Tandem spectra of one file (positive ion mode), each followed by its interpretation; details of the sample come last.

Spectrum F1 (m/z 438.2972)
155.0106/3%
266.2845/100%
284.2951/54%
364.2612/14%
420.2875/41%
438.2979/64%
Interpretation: [M+H]+ of LPE O-16:1, C21H44NO6P; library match, given at the level the spectrum supports. Retention time: 21.8 min.
Assigned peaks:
- 438.2979: precursor
- 420.2875: C21H43NO5P+
- 364.2612: C18H39NO4P+
- 284.2951: C18H38NO+
- 266.2845: C18H36N+
- 155.0106: C3H8O5P+

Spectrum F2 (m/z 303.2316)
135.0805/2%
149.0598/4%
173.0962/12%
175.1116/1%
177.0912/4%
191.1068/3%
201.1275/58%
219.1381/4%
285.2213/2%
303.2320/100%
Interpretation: Ion formula C20H31O2+; adduct and structure open. Estimated probability 0.99. Retention time: 21.9 min.
Assigned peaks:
- 303.2320: precursor
- 219.1381: C14H19O2+
- 201.1275: C14H17O+
- 191.1068: C12H15O2+
- 177.0912: C11H13O2+
- 173.0962: C12H13O+
- 149.0598: C9H9O2+

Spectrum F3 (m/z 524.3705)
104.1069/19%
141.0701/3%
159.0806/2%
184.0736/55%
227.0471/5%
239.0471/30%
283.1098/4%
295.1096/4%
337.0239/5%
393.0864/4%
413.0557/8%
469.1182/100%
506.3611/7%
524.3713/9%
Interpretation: Level 3: LPC 18:0 | C26H54NO7P | [M+H]+. Retention time: 22.0 min.
Assigned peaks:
- 524.3713: precursor
- 506.3611: C26H53NO6P+
- 283.1098: C14H20O4P+
- 227.0471: C10H12O4P+
- 184.0736: C5H15NO4P+
- 104.1069: C5H14NO+

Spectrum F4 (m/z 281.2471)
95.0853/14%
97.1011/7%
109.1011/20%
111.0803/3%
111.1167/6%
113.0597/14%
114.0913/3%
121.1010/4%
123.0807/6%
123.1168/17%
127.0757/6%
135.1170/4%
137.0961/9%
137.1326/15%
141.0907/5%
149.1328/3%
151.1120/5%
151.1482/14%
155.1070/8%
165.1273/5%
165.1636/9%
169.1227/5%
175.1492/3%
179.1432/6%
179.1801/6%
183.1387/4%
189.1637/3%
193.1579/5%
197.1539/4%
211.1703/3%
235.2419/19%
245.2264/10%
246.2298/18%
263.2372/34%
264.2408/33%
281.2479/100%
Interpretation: Ion formula C18H33O2+; adduct and structure open. Estimated probability 1.00. Retention time: 22.0 min.
Assigned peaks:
- 281.2479: precursor
- 263.2372: C18H31O+
- 245.2264: C18H29+
- 235.2419: C17H31+
- 197.1539: C12H21O2+
- 193.1579: C13H21O+
- 183.1387: C11H19O2+
- 179.1801: C13H23+
- 179.1432: C12H19O+
- 169.1227: C10H17O2+
- 165.1636: C12H21+
- 165.1273: C11H17O+
- 155.1070: C9H15O2+
- 151.1482: C11H19+
- 151.1120: C10H15O+
- 149.1328: C11H17+
- 141.0907: C8H13O2+
- 137.1326: C10H17+
- 137.0961: C9H13O+
- 135.1170: C10H15+
- 127.0757: C7H11O2+
- 123.1168: C9H15+
- 123.0807: C8H11O+
- 121.1010: C9H13+
- 113.0597: C6H9O2+
- 111.1167: C8H15+
- 111.0803: C7H11O+
- 109.1011: C8H13+
- 97.1011: C7H13+
- 95.0853: C7H11+

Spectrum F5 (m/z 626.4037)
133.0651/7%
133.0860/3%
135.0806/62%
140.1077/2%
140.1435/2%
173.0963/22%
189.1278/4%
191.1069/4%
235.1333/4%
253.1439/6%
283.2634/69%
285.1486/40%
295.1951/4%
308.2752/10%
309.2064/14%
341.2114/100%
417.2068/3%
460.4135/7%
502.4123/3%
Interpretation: C37H56NO7+; most likely C37H52O7 as [M+NH4]+. No structure assigned. Likely class: Benzene and substituted derivatives. Estimated probability 0.92. Retention time: 22.1 min.
Assigned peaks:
- 341.2114: C22H29O3+
- 309.2064: C18H29O4+
- 285.1486: C18H21O3+
- 283.2634: C18H35O2+
- 253.1439: C14H21O4+
- 173.0963: C12H13O+
- 135.0806: C9H11O+
- 133.0651: C9H9O+

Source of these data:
Organism: Homo sapiens
MS platform: LTQ Orbitrap Velos
Material: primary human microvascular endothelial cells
Time: 36 h
Treatment: icMERS-CoV infection
Extract: MPLEx chloroform phase (lipids)
Method: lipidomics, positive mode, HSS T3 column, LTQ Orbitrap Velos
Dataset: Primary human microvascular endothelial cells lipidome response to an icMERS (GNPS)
